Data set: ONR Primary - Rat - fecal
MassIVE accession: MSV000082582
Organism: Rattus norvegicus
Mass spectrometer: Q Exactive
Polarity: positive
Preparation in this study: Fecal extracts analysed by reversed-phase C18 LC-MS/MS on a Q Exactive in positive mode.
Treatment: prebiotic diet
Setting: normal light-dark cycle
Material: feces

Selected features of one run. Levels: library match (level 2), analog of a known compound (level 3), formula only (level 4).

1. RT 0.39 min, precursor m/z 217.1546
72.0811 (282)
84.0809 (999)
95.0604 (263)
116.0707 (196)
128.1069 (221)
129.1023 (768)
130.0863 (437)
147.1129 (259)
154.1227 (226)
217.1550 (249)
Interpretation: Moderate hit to Lys-C4:0, CCCC(=O)NC(CCCCN)C(=O)O; C10H20N2O3 as [M+H]+. The formula is firmer than the structure. Ambiguous: C4:0 N-Acyl Lysine (CCCC(=O)NCCCCC(N)C(=O)O) fits too.
Peaks: m/z 72.0811 C4H10N+; m/z 84.0809 C5H10N+; m/z 116.0707 C5H10NO2+; m/z 129.1023 C6H13N2O+ (C4H8O2 lost); m/z 130.0863 C6H12NO2+ (C4H9NO lost); m/z 147.1129 C6H15N2O2+ (C4H6O lost); m/z 154.1227 C9H16NO+ (CH5NO2 lost); m/z 217.1550 precursor

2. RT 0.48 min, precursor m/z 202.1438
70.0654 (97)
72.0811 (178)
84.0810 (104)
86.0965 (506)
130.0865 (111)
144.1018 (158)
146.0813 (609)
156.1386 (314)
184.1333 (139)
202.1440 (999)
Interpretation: Composition C10H20NO3+; not identified further.
Peaks: m/z 70.0654 C4H8N+; m/z 72.0811 C4H10N+; m/z 84.0810 C5H10N+; m/z 86.0965 C5H12N+; m/z 130.0865 C6H12NO2+ (C4H8O lost); m/z 144.1018 C7H14NO2+ (C3H6O lost); m/z 146.0813 C6H12NO3+ (C4H8 lost); m/z 156.1386 C9H18NO+ (CH2O2 lost); m/z 184.1333 C10H18NO2+ (H2O lost); m/z 202.1440 precursor

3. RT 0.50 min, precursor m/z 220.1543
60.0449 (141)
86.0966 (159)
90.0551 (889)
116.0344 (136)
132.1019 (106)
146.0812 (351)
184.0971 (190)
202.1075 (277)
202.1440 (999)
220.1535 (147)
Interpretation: Likely formula C10H21NO4 ([M+H]+, ion C10H22NO4+).
Peaks: m/z 60.0449 C2H6NO+; m/z 86.0966 C5H12N+; m/z 90.0551 C3H8NO2+; m/z 116.0344 C4H6NO3+; m/z 132.1019 C6H14NO2+ (C4H8O2 lost); m/z 146.0812 C6H12NO3+ (C4H10O lost); m/z 202.1440 C10H20NO3+ (H2O lost); m/z 220.1535 precursor

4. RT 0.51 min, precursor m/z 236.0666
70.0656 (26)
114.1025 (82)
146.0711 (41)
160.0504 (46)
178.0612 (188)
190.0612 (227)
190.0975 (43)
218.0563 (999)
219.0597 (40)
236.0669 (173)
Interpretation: Likely formula C10H9N3O4 ([M+H]+, ion C10H10N3O4+).
Peaks: m/z 146.0711 C8H8N3+ (C2H2O4 lost); m/z 160.0504 C8H6N3O+ (C2H4O3 lost); m/z 178.0612 C8H8N3O2+ (C2H2O2 lost); m/z 190.0612 C9H8N3O2+ (CH2O2 lost); m/z 218.0563 C10H8N3O3+ (H2O lost); m/z 236.0669 precursor

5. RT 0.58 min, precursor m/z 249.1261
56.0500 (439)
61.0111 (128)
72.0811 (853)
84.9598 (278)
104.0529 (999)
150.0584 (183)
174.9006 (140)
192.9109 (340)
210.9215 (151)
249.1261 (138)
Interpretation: Likely formula C10H20N2O3S ([M+H]+, ion C10H21N2O3S+).
Peaks: m/z 56.0500 C3H6N+; m/z 61.0111 C2H5S+; m/z 72.0811 C4H10N+; m/z 104.0529 C4H10NS+; m/z 150.0584 C5H12NO2S+ (C5H9NO lost); m/z 249.1261 precursor

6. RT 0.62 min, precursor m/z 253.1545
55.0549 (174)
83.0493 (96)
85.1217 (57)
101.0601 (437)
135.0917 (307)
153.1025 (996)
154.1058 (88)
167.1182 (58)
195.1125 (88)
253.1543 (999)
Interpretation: Composition C13H21N2O3+; not identified further.
Peaks: m/z 55.0549 C4H7+; m/z 83.0493 C5H7O+; m/z 101.0601 C5H9O2+; m/z 135.0917 C8H11N2+; m/z 153.1025 C8H13N2O+; m/z 167.1182 C9H15N2O+ (C4H6O2 lost); m/z 195.1125 C10H15N2O2+ (C3H6O lost); m/z 253.1543 precursor

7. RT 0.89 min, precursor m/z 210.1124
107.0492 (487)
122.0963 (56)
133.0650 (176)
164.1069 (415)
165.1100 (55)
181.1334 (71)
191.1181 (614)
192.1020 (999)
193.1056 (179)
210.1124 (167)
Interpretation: Composition C11H16NO3+; not identified further.
Peaks: m/z 107.0492 C7H7O+; m/z 122.0963 C8H12N+ (C3H4O3 lost); m/z 133.0650 C9H9O+ (C2H7NO2 lost); m/z 164.1069 C10H14NO+ (CH2O2 lost); m/z 192.1020 C11H14NO2+ (H2O lost); m/z 210.1124 precursor

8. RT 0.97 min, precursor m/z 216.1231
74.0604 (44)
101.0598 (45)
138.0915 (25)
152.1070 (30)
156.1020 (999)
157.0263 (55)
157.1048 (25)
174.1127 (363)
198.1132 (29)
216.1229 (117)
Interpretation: Likely formula C10H17NO4 ([M+H]+, ion C10H18NO4+).
Peaks: m/z 74.0604 C3H8NO+; m/z 101.0598 C5H9O2+; m/z 156.1020 C8H14NO2+ (C2H4O2 lost); m/z 174.1127 C8H16NO3+ (C2H2O lost); m/z 216.1229 precursor

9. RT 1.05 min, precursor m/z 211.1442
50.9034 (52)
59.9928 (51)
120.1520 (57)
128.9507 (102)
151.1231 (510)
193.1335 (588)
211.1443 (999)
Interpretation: Likely formula C11H18N2O2 ([M+H]+, ion C11H19N2O2+).
Peaks: m/z 151.1231 C9H15N2+ (C2H4O2 lost); m/z 193.1335 C11H17N2O+ (H2O lost); m/z 211.1443 precursor

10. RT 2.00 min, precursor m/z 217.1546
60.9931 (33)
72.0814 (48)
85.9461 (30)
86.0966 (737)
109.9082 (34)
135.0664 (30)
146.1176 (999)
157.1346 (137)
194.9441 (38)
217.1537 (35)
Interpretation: Likely formula C10H20N2O3 ([M+H]+, ion C10H21N2O3+).
Peaks: m/z 72.0814 C4H10N+; m/z 86.0966 C5H12N+; m/z 146.1176 C7H16NO2+ (C3H5NO lost); m/z 157.1346 C8H17N2O+ (C2H4O2 lost); m/z 217.1537 precursor

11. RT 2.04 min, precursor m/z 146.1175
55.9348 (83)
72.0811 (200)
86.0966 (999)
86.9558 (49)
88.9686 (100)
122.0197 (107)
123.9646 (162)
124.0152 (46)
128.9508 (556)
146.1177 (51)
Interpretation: Composition C7H16NO2+; not identified further.
Peaks: m/z 72.0811 C4H10N+ (C3H6O2 lost); m/z 86.0966 C5H12N+ (C2H4O2 lost); m/z 146.1177 precursor

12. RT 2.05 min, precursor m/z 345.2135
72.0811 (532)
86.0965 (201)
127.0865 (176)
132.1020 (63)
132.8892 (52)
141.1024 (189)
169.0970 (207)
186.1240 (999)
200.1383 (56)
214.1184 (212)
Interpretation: Likely formula C15H28N4O5 ([M+H]+, ion C15H29N4O5+).
Chance of each structure for C15H28N4O5 [M+H]+: Asn-Val-Ile, CCC(C)C(NC(=O)C(NC(=O)C(N)CC(N)=O)C(C)C)C(=O)O, p=11%; Asn-Val-Leu, CC(C)CC(NC(=O)C(NC(=O)C(N)CC(N)=O)C(C)C)C(=O)O, p=5%; none of these, p=84%
Peaks: m/z 72.0811 C4H10N+; m/z 86.0965 C5H12N+; m/z 127.0865 C6H11N2O+; m/z 132.1020 C6H14NO2+; m/z 141.1024 C7H13N2O+; m/z 169.0970 C8H13N2O2+; m/z 186.1240 C8H16N3O2+; m/z 214.1184 C9H16N3O3+

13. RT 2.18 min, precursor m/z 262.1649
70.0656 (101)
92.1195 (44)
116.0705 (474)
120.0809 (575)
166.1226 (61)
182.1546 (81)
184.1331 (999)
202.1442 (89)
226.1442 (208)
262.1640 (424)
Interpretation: Likely formula C12H23NO5 ([M+H]+, ion C12H24NO5+).
Peaks: m/z 70.0656 C4H8N+; m/z 116.0705 C5H10NO2+; m/z 120.0809 C8H10N+; m/z 166.1226 C10H16NO+ (C2H8O4 lost); m/z 182.1546 C11H20NO+ (CH4O4 lost); m/z 184.1331 C10H18NO2+ (C2H6O3 lost); m/z 202.1442 C10H20NO3+ (C2H4O2 lost); m/z 226.1442 C12H20NO3+ (2 H2O lost); m/z 262.1640 precursor

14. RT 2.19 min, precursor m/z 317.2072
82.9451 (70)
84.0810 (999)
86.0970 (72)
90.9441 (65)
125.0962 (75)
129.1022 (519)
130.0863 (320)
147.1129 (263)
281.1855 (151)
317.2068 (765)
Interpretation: Likely formula C15H28N2O5 ([M+H]+, ion C15H29N2O5+).
Chance of each structure for C15H28N2O5 [M+H]+: 9-[[(1S)-5-amino-1-carboxypentyl]amino]-9-oxononanoic acid, NCCCCC(NC(=O)CCCCCCCC(=O)O)C(=O)O (in silico), p=17%; 9-[[(5S)-5-amino-5-carboxypentyl]amino]-9-oxononanoic acid, NC(CCCCNC(=O)CCCCCCCC(=O)O)C(=O)O, p=11%; none of these, p=72%
Peaks: m/z 84.0810 C5H10N+; m/z 86.0970 C5H12N+; m/z 125.0962 C8H13O+; m/z 129.1022 C6H13N2O+; m/z 130.0863 C6H12NO2+; m/z 147.1129 C6H15N2O2+; m/z 281.1855 C15H25N2O3+ (2 H2O lost); m/z 317.2068 precursor

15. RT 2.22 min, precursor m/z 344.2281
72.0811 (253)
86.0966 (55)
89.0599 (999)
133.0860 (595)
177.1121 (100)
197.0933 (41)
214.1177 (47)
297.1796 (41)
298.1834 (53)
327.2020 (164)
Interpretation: Composition C14H34NO8+; not identified further.
Peaks: m/z 89.0599 C4H9O2+; m/z 133.0860 C6H13O3+; m/z 177.1121 C8H17O4+; m/z 327.2020 C14H31O8+ (NH3 lost)

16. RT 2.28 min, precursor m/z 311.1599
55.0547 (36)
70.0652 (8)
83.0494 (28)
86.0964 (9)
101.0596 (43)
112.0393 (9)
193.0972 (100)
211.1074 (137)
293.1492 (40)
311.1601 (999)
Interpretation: Best ion formula, uncertain: C15H23N2O5+.
Chance of each structure for C15H22N2O5 [M+H]+: 5-[[3-(4-carboxybutoxy)-2-pyridinyl]amino]pentanoic acid, O=C(O)CCCCNc1ncccc1OCCCCC(=O)O, p=31%; O=C(O)CCCCN(CCCCC(=O)O)c1ncccc1O (in silico), p=3%; none of these, p=66%
Peaks: m/z 55.0547 C4H7+; m/z 70.0652 C4H8N+; m/z 83.0494 C5H7O+; m/z 86.0964 C5H12N+; m/z 101.0596 C5H9O2+; m/z 112.0393 C5H6NO2+; m/z 193.0972 C10H13N2O2+; m/z 211.1074 C10H15N2O3+; m/z 293.1492 C15H21N2O4+ (H2O lost); m/z 311.1601 precursor

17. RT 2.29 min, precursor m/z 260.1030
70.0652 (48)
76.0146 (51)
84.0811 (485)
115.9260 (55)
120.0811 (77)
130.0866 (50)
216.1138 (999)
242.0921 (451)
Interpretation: Best ion formula, uncertain: C13H14N3O3+.
Peaks: m/z 70.0652 C4H8N+; m/z 84.0811 C5H10N+; m/z 120.0811 C8H10N+; m/z 216.1138 C12H14N3O+ (CO2 lost); m/z 242.0921 C13H12N3O2+ (H2O lost)

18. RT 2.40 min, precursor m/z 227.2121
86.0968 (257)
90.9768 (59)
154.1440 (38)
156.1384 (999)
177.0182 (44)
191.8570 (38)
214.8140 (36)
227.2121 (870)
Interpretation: Composition C13H27N2O+; not identified further.
Peaks: m/z 86.0968 C5H12N+; m/z 156.1384 C9H18NO+ (C4H9N lost); m/z 227.2121 precursor

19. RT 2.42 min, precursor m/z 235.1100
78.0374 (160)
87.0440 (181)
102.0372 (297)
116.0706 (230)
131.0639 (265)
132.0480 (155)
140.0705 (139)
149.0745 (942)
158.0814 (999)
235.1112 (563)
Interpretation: Likely formula C9H18N2O3S ([M+H]+, ion C9H19N2O3S+).
Chance of each structure for C9H18N2O3S [M+H]+: CC(O)CC(=O)NCCC(=O)NCCS (in silico), p=13%; none of these, p=87%
Peaks: m/z 78.0374 C2H8NS+; m/z 87.0440 C4H7O2+; m/z 102.0372 C4H8NS+; m/z 116.0706 C5H10NO2+; m/z 131.0639 C5H11N2S+; m/z 132.0480 C5H10NOS+; m/z 140.0705 C7H10NO2+ (C2H9NOS lost); m/z 149.0745 C5H13N2OS+ (C4H6O2 lost); m/z 158.0814 C7H12NO3+ (C2H7NS lost); m/z 235.1112 precursor

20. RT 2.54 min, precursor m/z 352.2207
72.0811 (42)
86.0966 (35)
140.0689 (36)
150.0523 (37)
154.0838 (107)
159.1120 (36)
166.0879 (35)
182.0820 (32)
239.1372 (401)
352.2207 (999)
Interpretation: Likely formula C16H31N3O4 ([M+Na]+, ion C16H31N3NaO4+).
Peaks: m/z 72.0811 C4H10N+; m/z 86.0966 C5H12N+; m/z 140.0689 C5H11NNaO2+; m/z 150.0523 C6H9NNaO2+; m/z 154.0838 C6H13NNaO2+; m/z 159.1120 C7H15N2O2+; m/z 182.0820 C9H12NO3+; m/z 239.1372 C10H20N2NaO3+; m/z 352.2207 precursor

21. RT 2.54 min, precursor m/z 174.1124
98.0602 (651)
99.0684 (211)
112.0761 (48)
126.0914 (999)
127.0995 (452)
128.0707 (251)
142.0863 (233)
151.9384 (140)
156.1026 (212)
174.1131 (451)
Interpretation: Likely formula C8H15NO3 ([M+H]+, ion C8H16NO3+).
Peaks: m/z 98.0602 C5H8NO+ (C3H8O2 lost); m/z 112.0761 C6H10NO+ (C2H6O2 lost); m/z 126.0914 C7H12NO+ (CH4O2 lost); m/z 128.0707 C6H10NO2+ (C2H6O lost); m/z 142.0863 C7H12NO2+ (CH4O lost); m/z 156.1026 C8H14NO2+ (H2O lost); m/z 174.1131 precursor

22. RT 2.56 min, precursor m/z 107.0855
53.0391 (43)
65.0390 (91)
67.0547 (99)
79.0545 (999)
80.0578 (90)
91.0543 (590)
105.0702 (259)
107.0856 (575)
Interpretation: Composition C8H11+; not identified further. May be an in-source fragment.
Peaks: m/z 53.0391 C4H5+ (C4H6 lost); m/z 65.0390 C5H5+ (C3H6 lost); m/z 67.0547 C5H7+ (C3H4 lost); m/z 79.0545 C6H7+ (C2H4 lost); m/z 91.0543 C7H7+ (CH4 lost); m/z 107.0856 precursor

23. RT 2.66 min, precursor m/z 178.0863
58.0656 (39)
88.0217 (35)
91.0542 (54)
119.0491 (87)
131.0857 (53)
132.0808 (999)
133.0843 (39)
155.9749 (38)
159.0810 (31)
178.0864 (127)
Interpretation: Likely formula C10H11NO2 ([M+H]+, ion C10H12NO2+).
Chance of each structure for C10H11NO2 [M+H]+: 1,2,3,4-Tetrahydroisoquinoline-3-carboxylic acid, O=C(O)C1Cc2ccccc2CN1, p=12%; O=C(O)C1NCCc2ccccc21, p=3%; none of these, p=85%
Peaks: m/z 91.0542 C7H7+ (C3H5NO2 lost); m/z 119.0491 C8H7O+ (C2H5NO lost); m/z 132.0808 C9H10N+ (CH2O2 lost); m/z 178.0864 precursor

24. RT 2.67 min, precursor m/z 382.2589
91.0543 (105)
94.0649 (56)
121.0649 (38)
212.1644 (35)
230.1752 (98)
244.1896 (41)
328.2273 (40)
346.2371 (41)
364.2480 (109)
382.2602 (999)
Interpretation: Likely formula C21H35NO5 ([M+H]+, ion C21H36NO5+).
Peaks: m/z 91.0543 C7H7+; m/z 94.0649 C6H8N+; m/z 121.0649 C8H9O+; m/z 212.1644 C12H22NO2+; m/z 230.1752 C12H24NO3+; m/z 328.2273 C21H30NO2+ (3 H2O lost); m/z 346.2371 C21H32NO3+ (2 H2O lost); m/z 364.2480 C21H34NO4+ (H2O lost); m/z 382.2602 precursor

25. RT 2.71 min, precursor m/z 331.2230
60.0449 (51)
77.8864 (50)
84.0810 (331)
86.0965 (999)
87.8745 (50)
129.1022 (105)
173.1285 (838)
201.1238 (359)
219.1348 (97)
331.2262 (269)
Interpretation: Likely formula C16H30N2O5 ([M+H]+, ion C16H31N2O5+).
Chance of each structure for C16H30N2O5 [M+H]+: CCCCCCC(=O)NC(CO)C(=O)NC(C(=O)O)C(C)CC (in silico), p=7%; CCCCCCC(=O)NC(CC(C)C)C(=O)NC(CO)C(=O)O (in silico), p=5%; none of these, p=88%
Peaks: m/z 60.0449 C2H6NO+; m/z 84.0810 C5H10N+; m/z 86.0965 C5H12N+; m/z 129.1022 C6H13N2O+; m/z 173.1285 C8H17N2O2+; m/z 201.1238 C9H17N2O3+; m/z 219.1348 C9H19N2O4+; m/z 331.2262 precursor

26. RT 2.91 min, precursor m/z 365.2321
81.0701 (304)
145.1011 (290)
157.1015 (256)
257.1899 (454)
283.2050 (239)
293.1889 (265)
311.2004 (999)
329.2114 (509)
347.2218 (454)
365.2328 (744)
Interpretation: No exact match. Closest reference: a known compound, CC(CCC(=O)O)C1CCC2C3C(=O)C(O)C4CC(O)CCC4(C)C3CCC12C ([M+H]+ 407.2792), shifted by -42.0470 (-C3H6). So [M+H]+ of C21H32O5. The scaffold is a hypothesis.
Peaks: m/z 81.0701 C6H9+; m/z 145.1011 C11H13+; m/z 157.1015 C12H13+; m/z 283.2050 C20H27O+ (CH6O4 lost); m/z 311.2004 C21H27O2+ (3 H2O lost); m/z 329.2114 C21H29O3+ (2 H2O lost); m/z 347.2218 C21H31O4+ (H2O lost); m/z 365.2328 precursor

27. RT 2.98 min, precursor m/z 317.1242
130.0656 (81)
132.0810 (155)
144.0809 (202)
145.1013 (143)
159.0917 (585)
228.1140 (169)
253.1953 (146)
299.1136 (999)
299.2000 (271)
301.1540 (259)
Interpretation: Best ion formula, uncertain: C15H17N4O4+.
Peaks: m/z 130.0656 C9H8N+; m/z 132.0810 C9H10N+; m/z 144.0809 C10H10N+; m/z 145.1013 C11H13+; m/z 159.0917 C10H11N2+; m/z 228.1140 C13H14N3O+ (C2H3NO3 lost); m/z 299.1136 C15H15N4O3+ (H2O lost)

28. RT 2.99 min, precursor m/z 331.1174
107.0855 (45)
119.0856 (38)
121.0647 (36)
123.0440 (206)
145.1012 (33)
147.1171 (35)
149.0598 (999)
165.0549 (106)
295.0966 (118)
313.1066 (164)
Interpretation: Likely formula C18H18O6 ([M+H]+, ion C18H19O6+).
Chance of each structure for C18H18O6 [M+H]+: 3,4-bis[(3,4-dihydroxyphenyl)methyl]oxolan-2-one, O=C1OCC(Cc2ccc(O)c(O)c2)C1Cc1ccc(O)c(O)c1, p=13%; O=C1OCC(Cc2cc(O)cc(O)c2)C1Cc1cc(O)cc(O)c1 (in silico), p=6%; none of these, p=81%
Peaks: m/z 107.0855 C8H11+; m/z 123.0440 C7H7O2+; m/z 149.0598 C9H9O2+; m/z 165.0549 C9H9O3+; m/z 295.0966 C18H15O4+ (2 H2O lost); m/z 313.1066 C18H17O5+ (H2O lost)

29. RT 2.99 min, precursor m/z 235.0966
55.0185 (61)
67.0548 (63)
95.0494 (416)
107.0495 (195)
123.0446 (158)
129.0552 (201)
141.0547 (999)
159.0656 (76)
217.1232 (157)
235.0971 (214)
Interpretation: Likely formula C13H14O4 ([M+H]+, ion C13H15O4+).
Peaks: m/z 55.0185 C3H3O+; m/z 67.0548 C5H7+; m/z 95.0494 C6H7O+; m/z 107.0495 C7H7O+; m/z 123.0446 C7H7O2+; m/z 129.0552 C6H9O3+; m/z 141.0547 C7H9O3+ (C6H6O lost); m/z 159.0656 C7H11O4+ (C6H4 lost); m/z 235.0971 precursor

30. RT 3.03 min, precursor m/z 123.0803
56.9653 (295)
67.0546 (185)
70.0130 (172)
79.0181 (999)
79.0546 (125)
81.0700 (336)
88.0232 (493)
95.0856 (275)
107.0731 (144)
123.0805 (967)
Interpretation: Likely formula C8H10O ([M+H]+, ion C8H11O+).
Peaks: m/z 67.0546 C5H7+ (C3H4O lost); m/z 79.0181 C5H3O+ (C3H8 lost); m/z 79.0546 C6H7+ (C2H4O lost); m/z 81.0700 C6H9+ (C2H2O lost); m/z 95.0856 C7H11+ (CO lost); m/z 123.0805 precursor

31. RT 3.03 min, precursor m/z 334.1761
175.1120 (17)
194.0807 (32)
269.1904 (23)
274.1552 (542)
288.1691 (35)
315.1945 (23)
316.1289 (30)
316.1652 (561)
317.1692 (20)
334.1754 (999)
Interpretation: Likely formula C17H23N3O4 ([M+H]+, ion C17H24N3O4+).
Peaks: m/z 194.0807 C10H12NO3+; m/z 274.1552 C15H20N3O2+ (C2H4O2 lost); m/z 316.1652 C17H22N3O3+ (H2O lost); m/z 334.1754 precursor

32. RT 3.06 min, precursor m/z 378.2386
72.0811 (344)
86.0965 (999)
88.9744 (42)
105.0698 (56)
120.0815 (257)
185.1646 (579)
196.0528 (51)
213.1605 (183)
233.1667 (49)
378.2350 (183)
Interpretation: Likely formula C20H31N3O4 ([M+H]+, ion C20H32N3O4+). Class: Polypeptides.
Chance of each structure for C20H31N3O4 [M+H]+: Ile-Val-Phe, CCC(C)C(N)C(=O)NC(C(=O)NC(Cc1ccccc1)C(=O)O)C(C)C, p=44%; Leu-Val-Phe, CC(C)CC(N)C(=O)NC(C(=O)NC(Cc1ccccc1)C(=O)O)C(C)C, p=4%; Val-Ile-Phe, CCC(C)C(NC(=O)C(N)C(C)C)C(=O)NC(Cc1ccccc1)C(=O)O, p=3%; none of these, p=49%
Peaks: m/z 72.0811 C4H10N+; m/z 86.0965 C5H12N+; m/z 105.0698 C8H9+; m/z 120.0815 C8H10N+; m/z 185.1646 C10H21N2O+; m/z 213.1605 C11H21N2O2+; m/z 378.2350 precursor

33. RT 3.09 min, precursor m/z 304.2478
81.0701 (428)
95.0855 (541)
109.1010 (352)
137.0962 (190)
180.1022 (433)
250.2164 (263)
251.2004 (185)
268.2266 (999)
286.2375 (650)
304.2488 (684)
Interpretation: Likely formula C16H33NO4 ([M+H]+, ion C16H34NO4+).
Peaks: m/z 81.0701 C6H9+; m/z 95.0855 C7H11+; m/z 109.1010 C8H13+; m/z 137.0962 C9H13O+; m/z 250.2164 C16H28NO+ (3 H2O lost); m/z 251.2004 C16H27O2+ (2 H2O + NH3 lost); m/z 268.2266 C16H30NO2+ (2 H2O lost); m/z 286.2375 C16H32NO3+ (H2O lost); m/z 304.2488 precursor

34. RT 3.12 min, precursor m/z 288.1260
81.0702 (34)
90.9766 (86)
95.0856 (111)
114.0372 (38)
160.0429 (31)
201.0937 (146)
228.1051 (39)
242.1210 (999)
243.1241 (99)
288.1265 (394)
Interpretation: Composition C13H22NO4S+; not identified further. Class: Carboxylic acids and derivatives.
Peaks: m/z 95.0856 C7H11+; m/z 201.0937 C10H17O2S+ (C3H5NO2 lost); m/z 242.1210 C12H20NO2S+ (CH2O2 lost); m/z 288.1265 precursor

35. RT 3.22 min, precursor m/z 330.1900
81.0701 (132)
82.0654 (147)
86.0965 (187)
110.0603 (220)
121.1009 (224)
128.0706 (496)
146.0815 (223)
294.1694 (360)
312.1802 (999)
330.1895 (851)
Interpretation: C16H28NO6+ fits the precursor and fragments; [M+H]+ of C16H27NO6. Structure not assigned.
Peaks: m/z 81.0701 C6H9+; m/z 82.0654 C5H8N+; m/z 86.0965 C5H12N+; m/z 110.0603 C6H8NO+; m/z 121.1009 C9H13+; m/z 128.0706 C6H10NO2+; m/z 146.0815 C6H12NO3+; m/z 294.1694 C16H24NO4+ (2 H2O lost); m/z 312.1802 C16H26NO5+ (H2O lost); m/z 330.1895 precursor

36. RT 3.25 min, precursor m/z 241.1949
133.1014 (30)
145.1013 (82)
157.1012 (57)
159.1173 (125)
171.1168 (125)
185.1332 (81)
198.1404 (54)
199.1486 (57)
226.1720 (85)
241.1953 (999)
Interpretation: Composition C18H25+; not identified further.
Chance of each structure for C18H26O [M+H-H2O]+: 1,1,4a,6,7-pentamethyl-3,4,9,9a-tetrahydro-2H-fluoren-9-ol, Cc1cc2c(cc1C)C1(C)CCCC(C)(C)C1C2O, p=11%; none of these, p=89%
Peaks: m/z 133.1014 C10H13+; m/z 145.1013 C11H13+ (C7H12 lost); m/z 157.1012 C12H13+ (C6H12 lost); m/z 159.1173 C12H15+ (C6H10 lost); m/z 171.1168 C13H15+ (C5H10 lost); m/z 185.1332 C14H17+ (C4H8 lost); m/z 198.1404 C15H18+•; m/z 199.1486 C15H19+ (C3H6 lost); m/z 226.1720 C17H22+•; m/z 241.1953 precursor

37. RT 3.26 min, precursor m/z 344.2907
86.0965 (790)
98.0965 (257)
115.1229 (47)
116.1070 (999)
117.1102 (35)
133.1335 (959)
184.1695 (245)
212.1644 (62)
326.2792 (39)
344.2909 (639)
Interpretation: Likely formula C18H37N3O3 ([M+H]+, ion C18H38N3O3+). Class: Carboxylic acids and derivatives.
Peaks: m/z 86.0965 C5H12N+; m/z 98.0965 C6H12N+; m/z 115.1229 C6H15N2+; m/z 116.1070 C6H14NO+; m/z 133.1335 C6H17N2O+; m/z 184.1695 C11H22NO+; m/z 212.1644 C12H22NO2+; m/z 344.2909 precursor

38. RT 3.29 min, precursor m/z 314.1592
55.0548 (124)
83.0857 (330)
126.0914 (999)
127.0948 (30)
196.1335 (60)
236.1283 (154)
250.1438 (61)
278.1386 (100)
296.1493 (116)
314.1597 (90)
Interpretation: Composition C15H24NO6+; not identified further.
Peaks: m/z 55.0548 C4H7+; m/z 83.0857 C6H11+; m/z 126.0914 C7H12NO+; m/z 196.1335 C11H18NO2+; m/z 236.1283 C13H18NO3+ (C2H6O3 lost); m/z 250.1438 C14H20NO3+ (CH2O2 + H2O lost); m/z 278.1386 C15H20NO4+ (2 H2O lost); m/z 296.1493 C15H22NO5+ (H2O lost); m/z 314.1597 precursor
